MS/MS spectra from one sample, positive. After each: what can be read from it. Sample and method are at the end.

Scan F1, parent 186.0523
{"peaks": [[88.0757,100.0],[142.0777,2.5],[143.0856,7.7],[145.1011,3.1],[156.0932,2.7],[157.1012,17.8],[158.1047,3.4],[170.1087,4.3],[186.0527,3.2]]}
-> C4H13NO5P+; most likely C4H12NO5P as [M+H]+. No structure assigned. Likely class: Organic phosphoric acids and derivatives. (p = 0.91). Elutes at 3.0 min.
Fragment ions: 186.0527 = precursor; 88.0757 = C4H10NO+ (loss of H3PO4)
Ranked candidates for C4H12NO5P [M+H]+: 2-(2-hydroxyethylamino)ethyl dihydrogen phosphate, O=P(O)(O)OCCNCCO: 0.15; CNCC(O)COP(=O)(O)O (in silico): 0.08; other: 0.77

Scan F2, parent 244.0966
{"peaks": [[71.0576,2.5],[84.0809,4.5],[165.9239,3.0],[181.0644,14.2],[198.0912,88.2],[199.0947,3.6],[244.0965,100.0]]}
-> Ion formula C14H14NO3+; adduct and structure open. (p = 0.99). Elutes at 2.6 min.
Fragment ions: 244.0965 = precursor; 198.0912 = C13H12NO+ (loss of CH2O2); 181.0644 = C13H9O+ (loss of CH5NO2)

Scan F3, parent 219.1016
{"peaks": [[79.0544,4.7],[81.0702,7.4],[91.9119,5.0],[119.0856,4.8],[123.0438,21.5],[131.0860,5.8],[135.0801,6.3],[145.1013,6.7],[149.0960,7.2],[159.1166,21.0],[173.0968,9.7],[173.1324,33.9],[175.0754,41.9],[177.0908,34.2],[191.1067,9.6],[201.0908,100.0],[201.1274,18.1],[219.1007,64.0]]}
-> Ion formula C13H15O3+; adduct and structure open. (p = 0.98). Elutes at 2.8 min.
Fragment ions: 219.1007 = precursor; 201.0908 = C13H13O2+ (loss of H2O); 191.1067 = C12H15O2+ (loss of CO); 177.0908 = C11H13O2+ (loss of C2H2O); 175.0754 = C11H11O2+ (loss of C2H4O); 173.0968 = C12H13O+ (loss of CH2O2); 149.0960 = C10H13O+ (loss of C3H2O2); 145.1013 = C11H13+ (loss of C2H2O3); 135.0801 = C9H11O+ (loss of C4H4O2); 131.0860 = C10H11+ (loss of C3H4O3); 123.0438 = C7H7O2+ (loss of C6H8O); 119.0856 = C9H11+ (loss of C4H4O3); 81.0702 = C6H9+ (loss of C7H6O3); 79.0544 = C6H7+ (loss of C7H8O3)

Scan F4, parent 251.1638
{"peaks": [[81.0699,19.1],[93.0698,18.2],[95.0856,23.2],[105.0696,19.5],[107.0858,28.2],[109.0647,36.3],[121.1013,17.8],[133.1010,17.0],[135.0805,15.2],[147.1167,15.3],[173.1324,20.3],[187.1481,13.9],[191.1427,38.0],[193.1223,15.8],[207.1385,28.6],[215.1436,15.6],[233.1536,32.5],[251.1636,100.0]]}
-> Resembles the [M+H-2H2O]+ spectrum of Dihydroartemisinin (CC1CCC2C(C)C(O)OC3OC4(C)CCC1C32OO4, m/z 249.1485); the precursor differs by +H2. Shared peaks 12, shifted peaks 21. That gives C15H23O3+. The link is tentative. Elutes at 2.4 min.
Fragment ions: 251.1636 = precursor; 233.1536 = C15H21O2+ (loss of H2O); 215.1436 = C15H19O+ (loss of 2 H2O); 193.1223 = C12H17O2+ (loss of C3H6O); 191.1427 = C13H19O+ (loss of C2H4O2); 187.1481 = C14H19+ (loss of CH2O2 + H2O); 173.1324 = C13H17+ (loss of C2H6O3); 147.1167 = C11H15+ (loss of C4H8O3); 135.0805 = C9H11O+ (loss of C6H12O2); 133.1010 = C10H13+ (loss of C5H10O3); 121.1013 = C9H13+ (loss of C6H10O3); 109.0647 = C7H9O+ (loss of C8H14O2); 107.0858 = C8H11+ (loss of C7H12O3); 105.0696 = C8H9+ (loss of C7H14O3); 95.0856 = C7H11+ (loss of C8H12O3); 93.0698 = C7H9+ (loss of C8H14O3); 81.0699 = C6H9+ (loss of C9H14O3)

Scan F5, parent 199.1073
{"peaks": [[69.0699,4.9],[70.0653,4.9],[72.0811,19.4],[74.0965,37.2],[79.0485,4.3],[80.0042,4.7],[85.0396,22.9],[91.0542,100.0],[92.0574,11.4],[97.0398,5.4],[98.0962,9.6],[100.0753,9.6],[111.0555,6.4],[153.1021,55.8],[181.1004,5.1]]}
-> C9H15N2O3+; most likely C9H14N2O3 as [M+H]+. No structure assigned. Likely class: Carboxylic acids and derivatives. (p = 0.80). Elutes at 2.8 min.
Fragment ions: 153.1021 = C8H13N2O+ (loss of CH2O2); 111.0555 = C5H7N2O+ (loss of C4H8O2); 100.0753 = C5H10NO+ (loss of C4H5NO2); 98.0962 = C6H12N+ (loss of C3H3NO3); 97.0398 = C4H5N2O+ (loss of C5H10O2); 91.0542 = C7H7+ (loss of C2H8N2O3); 85.0396 = C3H5N2O+ (loss of C6H10O2); 74.0965 = C4H12N+ (loss of C5H3NO3); 72.0811 = C4H10N+ (loss of C5H5NO3); 70.0653 = C4H8N+ (loss of C5H7NO3); 69.0699 = C5H9+ (loss of C4H6N2O3)

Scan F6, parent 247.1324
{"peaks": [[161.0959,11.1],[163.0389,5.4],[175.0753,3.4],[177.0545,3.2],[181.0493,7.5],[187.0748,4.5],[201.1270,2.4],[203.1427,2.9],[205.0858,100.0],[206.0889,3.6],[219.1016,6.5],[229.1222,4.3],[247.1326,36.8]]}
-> Ion formula C15H19O3+; adduct and structure open. (p = 1.00). Elutes at 3.9 min.
Fragment ions: 247.1326 = precursor; 229.1222 = C15H17O2+ (loss of H2O); 219.1016 = C13H15O3+ (loss of C2H4); 205.0858 = C12H13O3+ (loss of C3H6); 187.0748 = C12H11O2+ (loss of C3H8O); 163.0389 = C9H7O3+ (loss of C6H12); 161.0959 = C11H13O+ (loss of C4H6O2)

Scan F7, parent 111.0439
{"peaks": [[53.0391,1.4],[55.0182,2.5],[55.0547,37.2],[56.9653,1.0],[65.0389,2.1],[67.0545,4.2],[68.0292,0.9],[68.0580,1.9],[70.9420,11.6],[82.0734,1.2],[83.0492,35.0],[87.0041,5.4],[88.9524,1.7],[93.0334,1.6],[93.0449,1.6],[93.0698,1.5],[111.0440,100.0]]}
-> Ion formula C6H7O2+; adduct and structure open. (p = 1.00). Elutes at 3.2 min.
Fragment ions: 111.0440 = precursor; 93.0334 = C6H5O+ (loss of H2O); 83.0492 = C5H7O+ (loss of CO); 67.0545 = C5H7+ (loss of CO2); 65.0389 = C5H5+ (loss of CH2O2); 55.0547 = C4H7+ (loss of C2O2); 55.0182 = C3H3O+ (loss of C3H4O)

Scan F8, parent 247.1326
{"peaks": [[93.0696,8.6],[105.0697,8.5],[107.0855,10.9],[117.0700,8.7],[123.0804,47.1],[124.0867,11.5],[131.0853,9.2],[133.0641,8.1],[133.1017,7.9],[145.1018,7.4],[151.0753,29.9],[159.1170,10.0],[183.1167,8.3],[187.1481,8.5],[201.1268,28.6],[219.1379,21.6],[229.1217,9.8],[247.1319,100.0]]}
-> Ion formula C15H19O3+; adduct and structure open. (p = 1.00). Elutes at 3.4 min.
Fragment ions: 247.1319 = precursor; 229.1217 = C15H17O2+ (loss of H2O); 219.1379 = C14H19O2+ (loss of CO); 201.1268 = C14H17O+ (loss of CH2O2); 183.1167 = C14H15+ (loss of CH2O2 + H2O); 159.1170 = C12H15+ (loss of C3H4O3); 151.0753 = C9H11O2+ (loss of C6H8O); 145.1018 = C11H13+ (loss of C4H6O3); 133.1017 = C10H13+ (loss of C5H6O3); 133.0641 = C9H9O+ (loss of C6H10O2); 131.0853 = C10H11+ (loss of C5H8O3); 123.0804 = C8H11O+ (loss of C7H8O2); 117.0700 = C9H9+ (loss of C6H10O3); 107.0855 = C8H11+ (loss of C7H8O3); 105.0697 = C8H9+ (loss of C7H10O3); 93.0696 = C7H9+ (loss of C8H10O3)

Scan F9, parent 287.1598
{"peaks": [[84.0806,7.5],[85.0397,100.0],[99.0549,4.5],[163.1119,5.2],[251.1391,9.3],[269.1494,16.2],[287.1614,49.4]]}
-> C13H23N2O5+; most likely C13H22N2O5 as [M+H]+. No structure assigned. (p = 0.83). Elutes at 2.6 min.
Fragment ions: 287.1614 = precursor; 269.1494 = C13H21N2O4+ (loss of H2O); 251.1391 = C13H19N2O3+ (loss of 2 H2O); 163.1119 = C11H15O+ (loss of C2H8N2O4); 99.0549 = C4H7N2O+ (loss of C9H16O4); 85.0397 = C3H5N2O+; 84.0806 = C5H10N+
Ranked candidates for C13H22N2O5 [M+H]+: O=C(O)CCCCCCCC(C(=O)O)C1CNC(=O)N1 (in silico): 0.13; other: 0.87

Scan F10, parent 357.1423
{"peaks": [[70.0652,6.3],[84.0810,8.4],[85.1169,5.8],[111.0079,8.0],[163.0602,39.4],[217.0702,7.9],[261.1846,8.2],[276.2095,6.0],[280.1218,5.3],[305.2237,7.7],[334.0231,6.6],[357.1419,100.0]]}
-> Ion formula C17H22N2NaO5+; adduct and structure open. Another ion of the same compound would help confirm this. (p = 0.94). Elutes at 2.9 min.
Fragment ions: 357.1419 = precursor; 217.0702 = C10H12NNaO3+•; 163.0602 = C6H11O5+ (loss of C11H11N2Na); 111.0079 = C5H3O3+; 84.0810 = C5H10N+; 70.0652 = C4H8N+

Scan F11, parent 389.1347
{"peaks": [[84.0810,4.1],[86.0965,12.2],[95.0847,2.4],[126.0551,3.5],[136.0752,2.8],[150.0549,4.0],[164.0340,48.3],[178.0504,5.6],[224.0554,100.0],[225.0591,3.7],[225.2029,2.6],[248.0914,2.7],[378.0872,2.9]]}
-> C19H21N2O7+; most likely C19H20N2O7 as [M+H]+. No structure assigned. Likely class: Carboxylic acids and derivatives. (p = 0.93). Elutes at 2.6 min.
Fragment ions: 224.0554 = C10H10NO5+ (loss of C9H11NO2); 178.0504 = C9H8NO3+; 164.0340 = C8H6NO3+; 150.0549 = C8H8NO2+; 86.0965 = C5H12N+; 84.0810 = C5H10N+

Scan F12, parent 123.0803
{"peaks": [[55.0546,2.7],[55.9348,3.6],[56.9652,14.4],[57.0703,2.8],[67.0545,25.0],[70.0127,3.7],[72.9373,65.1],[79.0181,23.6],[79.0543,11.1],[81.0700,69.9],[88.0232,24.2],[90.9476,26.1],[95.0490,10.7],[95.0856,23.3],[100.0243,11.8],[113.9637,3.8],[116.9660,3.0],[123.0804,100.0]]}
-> C8H11O+; most likely C8H10O as [M+H]+. No structure assigned. (p = 0.98). Elutes at 3.7 min.
Fragment ions: 123.0804 = precursor; 95.0856 = C7H11+ (loss of CO); 95.0490 = C6H7O+ (loss of C2H4); 81.0700 = C6H9+ (loss of C2H2O); 79.0543 = C6H7+ (loss of C2H4O); 79.0181 = C5H3O+ (loss of C3H8); 67.0545 = C5H7+ (loss of C3H4O)

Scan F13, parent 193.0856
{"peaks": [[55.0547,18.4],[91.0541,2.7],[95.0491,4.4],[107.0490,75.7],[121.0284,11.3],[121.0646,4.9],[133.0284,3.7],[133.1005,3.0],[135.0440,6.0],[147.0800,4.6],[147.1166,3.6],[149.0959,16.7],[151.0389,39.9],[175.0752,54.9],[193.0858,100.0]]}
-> Ion formula C11H13O3+; adduct and structure open. (p = 1.00). Elutes at 3.9 min.
Fragment ions: 193.0858 = precursor; 175.0752 = C11H11O2+ (loss of H2O); 151.0389 = C8H7O3+ (loss of C3H6); 149.0959 = C10H13O+ (loss of CO2); 147.0800 = C10H11O+ (loss of CH2O2); 135.0440 = C8H7O2+ (loss of C3H6O); 133.0284 = C8H5O2+ (loss of C3H8O); 121.0646 = C8H9O+ (loss of C3H4O2); 121.0284 = C7H5O2+ (loss of C4H8O); 107.0490 = C7H7O+ (loss of C4H6O2); 95.0491 = C6H7O+ (loss of C5H6O2); 55.0547 = C4H7+ (loss of C7H6O3)

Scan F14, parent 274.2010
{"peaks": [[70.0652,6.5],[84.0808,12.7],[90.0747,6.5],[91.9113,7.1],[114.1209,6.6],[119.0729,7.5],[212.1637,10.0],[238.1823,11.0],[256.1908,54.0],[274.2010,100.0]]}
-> C14H28NO4+; most likely C14H27NO4 as [M+H]+. No structure assigned. (p = 0.82). Elutes at 2.6 min.
Fragment ions: 274.2010 = precursor; 256.1908 = C14H26NO3+ (loss of H2O); 212.1637 = C12H22NO2+ (loss of C2H6O2); 119.0729 = C8H9N+•; 84.0808 = C5H10N+ (loss of C9H18O4); 70.0652 = C4H8N+

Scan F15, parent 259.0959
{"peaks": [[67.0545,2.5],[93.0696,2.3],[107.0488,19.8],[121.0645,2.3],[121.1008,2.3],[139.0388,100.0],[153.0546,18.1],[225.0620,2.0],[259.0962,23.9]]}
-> Ion formula C15H15O4+; adduct and structure open. (p = 1.00). Elutes at 3.5 min.
Fragment ions: 259.0962 = precursor; 153.0546 = C8H9O3+ (loss of C7H6O); 139.0388 = C7H7O3+ (loss of C8H8O); 107.0488 = C7H7O+ (loss of C8H8O3)

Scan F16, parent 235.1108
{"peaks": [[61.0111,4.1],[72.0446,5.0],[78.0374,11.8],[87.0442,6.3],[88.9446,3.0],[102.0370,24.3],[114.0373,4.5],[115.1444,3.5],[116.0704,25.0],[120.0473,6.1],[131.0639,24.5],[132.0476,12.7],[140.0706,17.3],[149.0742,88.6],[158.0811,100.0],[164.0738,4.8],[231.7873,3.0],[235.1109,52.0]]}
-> C9H19N2O3S+; most likely C9H18N2O3S as [M+H]+. No structure assigned. (p = 0.94). Elutes at 2.4 min.
Fragment ions: 235.1109 = precursor; 164.0738 = C6H14NO2S+ (loss of C3H5NO); 158.0811 = C7H12NO3+ (loss of C2H7NS); 149.0742 = C5H13N2OS+ (loss of C4H6O2); 140.0706 = C7H10NO2+ (loss of C2H9NOS); 132.0476 = C5H10NOS+ (loss of C4H9NO2); 131.0639 = C5H11N2S+ (loss of C4H8O3); 120.0473 = C4H10NOS+ (loss of C5H9NO2); 116.0704 = C5H10NO2+ (loss of C4H9NOS); 114.0373 = C5H8NS+ (loss of C4H11NO3); 102.0370 = C4H8NS+ (loss of C5H11NO3); 87.0442 = C4H7O2+ (loss of C5H12N2OS); 78.0374 = C2H8NS+ (loss of C7H11NO3); 72.0446 = C3H6NO+ (loss of C6H13NO2S); 61.0111 = C2H5S+ (loss of C7H14N2O3)
Ranked candidates for C9H18N2O3S [M+H]+: CC(O)CC(=O)NCCC(=O)NCCS (in silico): 0.13; other: 0.87

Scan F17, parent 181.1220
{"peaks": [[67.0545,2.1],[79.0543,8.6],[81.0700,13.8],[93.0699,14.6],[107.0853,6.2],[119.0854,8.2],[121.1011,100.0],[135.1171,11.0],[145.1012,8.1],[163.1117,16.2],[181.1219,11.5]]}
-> Ion formula C11H17O2+; adduct and structure open. (p = 1.00). Elutes at 2.7 min.
Fragment ions: 181.1219 = precursor; 163.1117 = C11H15O+ (loss of H2O); 145.1012 = C11H13+ (loss of 2 H2O); 135.1171 = C10H15+ (loss of CH2O2); 121.1011 = C9H13+ (loss of C2H4O2); 119.0854 = C9H11+ (loss of C2H6O2); 107.0853 = C8H11+ (loss of C3H6O2); 93.0699 = C7H9+ (loss of C4H8O2); 81.0700 = C6H9+ (loss of C5H8O2); 79.0543 = C6H7+ (loss of C5H10O2)

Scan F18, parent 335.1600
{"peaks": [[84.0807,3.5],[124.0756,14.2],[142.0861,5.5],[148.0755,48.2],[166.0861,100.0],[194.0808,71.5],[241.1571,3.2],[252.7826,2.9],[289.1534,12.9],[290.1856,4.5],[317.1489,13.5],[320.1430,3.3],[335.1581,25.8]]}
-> Ion formula C17H23N2O5+; adduct and structure open. (p = 0.97). Elutes at 2.9 min.
Fragment ions: 335.1581 = precursor; 317.1489 = C17H21N2O4+ (loss of H2O); 289.1534 = C16H21N2O3+ (loss of CH2O2); 194.0808 = C10H12NO3+ (loss of C7H11NO2); 166.0861 = C9H12NO2+ (loss of C8H11NO3); 148.0755 = C9H10NO+ (loss of C8H13NO4); 142.0861 = C7H12NO2+ (loss of C10H11NO3); 124.0756 = C7H10NO+

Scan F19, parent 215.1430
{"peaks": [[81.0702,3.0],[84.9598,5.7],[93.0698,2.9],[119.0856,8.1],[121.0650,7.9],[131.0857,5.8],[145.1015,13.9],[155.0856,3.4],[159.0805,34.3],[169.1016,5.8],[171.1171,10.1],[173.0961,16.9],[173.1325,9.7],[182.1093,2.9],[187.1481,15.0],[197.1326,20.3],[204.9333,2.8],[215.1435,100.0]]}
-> Ion formula C15H19O+; adduct and structure open. (p = 1.00). Elutes at 2.4 min.
Fragment ions: 215.1435 = precursor; 197.1326 = C15H17+ (loss of H2O); 187.1481 = C14H19+ (loss of CO); 173.1325 = C13H17+ (loss of C2H2O); 173.0961 = C12H13O+ (loss of C3H6); 171.1171 = C13H15+ (loss of C2H4O); 169.1016 = C13H13+ (loss of C2H6O); 159.0805 = C11H11O+ (loss of C4H8); 155.0856 = C12H11+ (loss of C3H8O); 145.1015 = C11H13+ (loss of C4H6O); 131.0857 = C10H11+ (loss of C5H8O); 121.0650 = C8H9O+ (loss of C7H10); 119.0856 = C9H11+ (loss of C6H8O); 93.0698 = C7H9+ (loss of C8H10O); 81.0702 = C6H9+ (loss of C9H10O)

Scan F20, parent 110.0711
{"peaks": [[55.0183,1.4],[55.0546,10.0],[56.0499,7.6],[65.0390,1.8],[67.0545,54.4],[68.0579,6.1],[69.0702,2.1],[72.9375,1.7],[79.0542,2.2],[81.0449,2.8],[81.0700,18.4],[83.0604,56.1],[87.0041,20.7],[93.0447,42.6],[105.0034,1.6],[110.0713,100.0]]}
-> Ion formula C5H8N3+; adduct and structure open. (p = 1.00). Elutes at 3.4 min.
Fragment ions: 110.0713 = precursor; 93.0447 = C5H5N2+ (loss of NH3); 83.0604 = C4H7N2+ (loss of HCN); 81.0449 = C4H5N2+ (loss of CH3N); 56.0499 = C3H6N+ (loss of C2H2N2); 55.0546 = C4H7+ (loss of CHN3)

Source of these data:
Organism or sample type: Mus musculus
Mass spectrometer: Q Exactive
Setting: chronic disruption of rhythms
Material: feces
Latitude and longitude as deposited: 40.10 N, 107.25 W
Social defeat: SD
Time: day -1
Method: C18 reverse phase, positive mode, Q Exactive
Strain: C57BL/6N
Treatment: vehicle (borate-buffered saline)
Project: ONR Primary - Stool
